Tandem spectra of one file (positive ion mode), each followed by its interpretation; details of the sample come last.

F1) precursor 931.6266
strong (>30%): 412.286 [C26H38NO3+] 466.319 [C26H44NO6+] 430.299 [C29H38N2O+•] 448.305 [C26H42NO5+] 431.297 [C30H39O2+]
medium (5-30%): 467.321 413.288 337.253 [C24H33O+] 488.293 449.314 931.629 [C52H87N2O12+ (precursor)] 624.198 489.304 197.894 134.021 465.711 410.865 837.830 85.065 [C5H9O+] 242.762 414.286 [C22H40NO6+] 256.138 [C9H22NO7+] 836.327 423.069 [C17H15N2O11+] 430.395 521.217 431.410 [C26H55O4+] 432.304 469.851 388.191 [C25H26NO3+] 279.151 [C18H19N2O+] 830.291 542.213 248.128 [C14H18NO3+] 628.178 926.406
Assignment: The ion is C52H87N2O12+. Likely class: Steroids and steroid derivatives. RT 305 s.

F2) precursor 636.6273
strong (>30%): 264.268 [C18H34N+] 282.278
medium (5-30%): 250.253 [C17H32N+] 265.270 633.618 616.648 252.272 354.376 137.048 92.056 248.240 95.086 [C7H11+] 300.342 133.098 99.046 262.244 338.155 619.620 101.081 139.113 [C9H15O+] 418.444 536.599 620.522 312.308 602.619 172.113 242.105 292.257 311.306 633.432 61.925 82.115 93.067 286.317 254.280 495.459
Assignment: Lipid: Cer 18:1;O2/23:0 (C41H81NO3, [M+H]+). RT 693 s.

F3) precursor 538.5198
strong (>30%): 264.269 [C18H34N+] 265.273
medium (5-30%): 282.278 [C18H36NO+] 252.270 [C17H34N+] 270.279 [C17H36NO+] 502.497 [C34H64NO+ (2 H2O lost)] 111.121 95.087 [C7H11+] 169.091 235.176 140.074 521.413 263.131 493.266 226.260 283.290 330.209 204.129 536.292 266.278
weak (<5%): 197.076 307.252 458.342 142.128 209.100 283.260 240.797 271.287 297.179 225.072 256.263 [C16H34NO+] 285.182 165.159 253.132 184.071 242.100
Assignment: [M+H]+ of Cer 18:1;O2/16:0, C34H67NO3 (rule-based lipid annotation). RT 478 s.

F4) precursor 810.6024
strong (>30%): 184.074
medium (5-30%): 810.599 [C46H85NO8P+ (precursor)] 544.332 335.034 806.571 123.084 179.033 153.125 357.145 [C17H26O6P+] 388.226
weak (<5%): 185.084 397.326 500.862 478.356 511.155 655.319 104.107 [C5H14NO+] 706.205 284.876 320.991 649.981 808.599 451.316 441.179 748.259 126.137 213.152 294.955
Assignment: Lipid: PC 38:4 (C46H84NO8P, [M+H]+). Sum composition; the individual chains are not resolved. RT 413 s.

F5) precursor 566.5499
strong (>30%): 264.267
medium (5-30%): 282.279 [C18H36NO+] 564.609 564.513 265.268 564.679 252.268 [C17H34N+] 284.294 [C18H38NO+] 494.536 283.266 452.478 105.070 [C8H9+] 116.080 210.208 95.090 282.310 295.150 523.561 125.130 169.127 311.293 229.003 101.070 221.154 [C14H21O2+] 229.175 236.240 109.107 124.085 241.218 323.346 563.487 356.345 410.424
weak (<5%): 86.065 122.093 137.094
Assignment: Lipid: Cer 18:1;O2/18:0 (C36H71NO3, [M+H]+). Double-bond positions are not determined. RT 745 s.

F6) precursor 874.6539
strong (>30%): 689.643 [C45H85O4+] 184.074 690.649
medium (5-30%): 204.084 578.516 [C36H68NO4+] 365.252 717.883 599.514 [C36H72O4P+] 492.342 367.146 [C22H24O3P+] 517.827 537.234 185.067 187.082 684.654 [C42H86NO5+] 760.575 630.690 [C44H88N+] 526.995 690.729 153.117 313.277 [C22H35N+•] 419.262 186.074 349.132 352.285 [C21H38NO3+] 688.625 [C44H82NO4+] 696.821 872.465 146.079 692.663 713.693 697.766 343.292 612.153 694.682 284.027
Assignment: Fragments are those of a phosphatidylserine. Mass fits PS 42:1, C48H92NO10P, as [M+H]+. RT 801 s.

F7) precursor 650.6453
strong (>30%): 264.268 [C18H34N+] 265.271
medium (5-30%): 282.280 [C18H36NO+] 632.633 [C42H82NO2+ (H2O lost)] 252.267 647.635 283.268 633.623 93.070 [C7H9+] 484.505 648.570 311.257 648.309 346.341 352.308 250.120 268.302 [C18H38N+] 478.386 81.066 184.205 [C12H26N+] 438.036 175.147 189.794 443.068 225.229 291.194 251.111 259.243 [C19H31+] 137.136 202.835 110.101 121.072 614.617 187.147 133.169 492.552 [C34H70N+]
Assignment: [M+H]+ of Cer 18:1;O2/24:0, C42H83NO3 (rule-based lipid annotation). RT 669 s.

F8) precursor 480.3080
strong (>30%): 339.290 [C21H39O3+] 340.294
medium (5-30%): 95.084 265.251 341.311 143.039 223.068 107.089 113.095 115.076 [C6H11O2+] 276.243 86.095 279.196 135.118 88.076 [C4H10NO+] 445.293 123.119 245.106 163.155 266.253 97.062 125.099 176.082 149.132 [C11H17+] 233.192 314.273 151.149 [C11H19+] 379.293 296.956 367.257 93.072 390.815 97.100 206.096 98.987 438.186
Assignment: Fragments are those of a lysophosphatidylethanolamine. Mass fits LPE 18:1, C23H46NO7P, as [M+H]+. RT 408 s.

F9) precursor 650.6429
strong (>30%): 264.269 [C18H34N+] 282.280 [C18H36NO+]
medium (5-30%): 252.275 265.270 632.633 [C42H82NO2+ (H2O lost)] 278.278 337.275 [C21H37O3+] 321.771 101.068 292.298 647.623 518.551 574.574 163.155 107.085 602.627 [C41H80NO+ (CH4O2 lost)] 369.401 379.176 618.607 236.234 294.242 [C18H32NO2+] 159.967 253.286 420.395 283.279 617.516 377.159 201.781 256.275 266.245 393.357 633.646 86.081 266.273 527.470 135.116 [C10H15+]
Assignment: Level 3: Cer 18:1;O2/24:0 | C42H83NO3 | [M+H]+. RT 605 s.

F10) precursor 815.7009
strong (>30%): 184.073
medium (5-30%): 478.321 264.263 111.123 749.449 568.083 175.073 189.014 660.697 268.158 701.662 86.096 [C5H12N+] 355.205 512.031 104.104 514.760 204.017 602.132 606.926 699.826 623.115 551.489 [C30H68N2O4P+] 560.547 669.108 611.996 629.563 [C38H78O4P+] 689.735 230.892 633.576 663.531 581.752 364.185 671.326 740.567 654.676 [C42H88NO3+] 181.014
Assignment: Level 3: SM 42:1;O2 | C47H95N2O6P | [M+H]+. RT 808 s.

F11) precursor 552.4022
strong (>30%): 411.385 [C26H51O3+] 412.389 270.279 [C17H36NO+] 550.632
medium (5-30%): 123.123 311.291 283.262 216.056 380.392 413.384 271.276 408.169 168.144 124.080 99.007 254.252 316.312 411.460 227.202 284.266 85.103 549.466 86.104 98.983 [H4O4P+] 109.099 300.250 184.085 96.907 239.106 298.310 [C19H40NO+] 265.270 282.275 102.090 173.020 255.207 276.160 [C16H22NO3+]
Assignment: Level 3: LPE 23:0 | C28H58NO7P | [M+H]+. RT 564 s.

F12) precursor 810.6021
strong (>30%): 184.073
medium (5-30%): 124.998 185.074 697.865 185.096 [C13H13O+] 807.564 98.108 626.439 547.255 725.209 490.888 184.113 570.772 443.097 338.250 [C23H32NO+] 692.478 111.012 620.537 [C35H75NO5P+] 676.377 306.874 500.224 244.163 575.021 454.128 524.356 177.117 474.355 618.242 759.462 437.192 524.274 330.078 726.221 715.919 143.989 227.193
Assignment: [M+H]+ of PC 38:4, C46H84NO8P (rule-based lipid annotation). Only the total of carbons and double bonds is known. RT 390 s.

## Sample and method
Sample origin: Homo sapiens sputum microbiota with fermented food microbes
Mass spectrometer: maXis
Treatment: co-culture with fermented food FF13
Material: cystic fibrosis sputum
Study: CF Sputum vs. Food
Tags: sputum
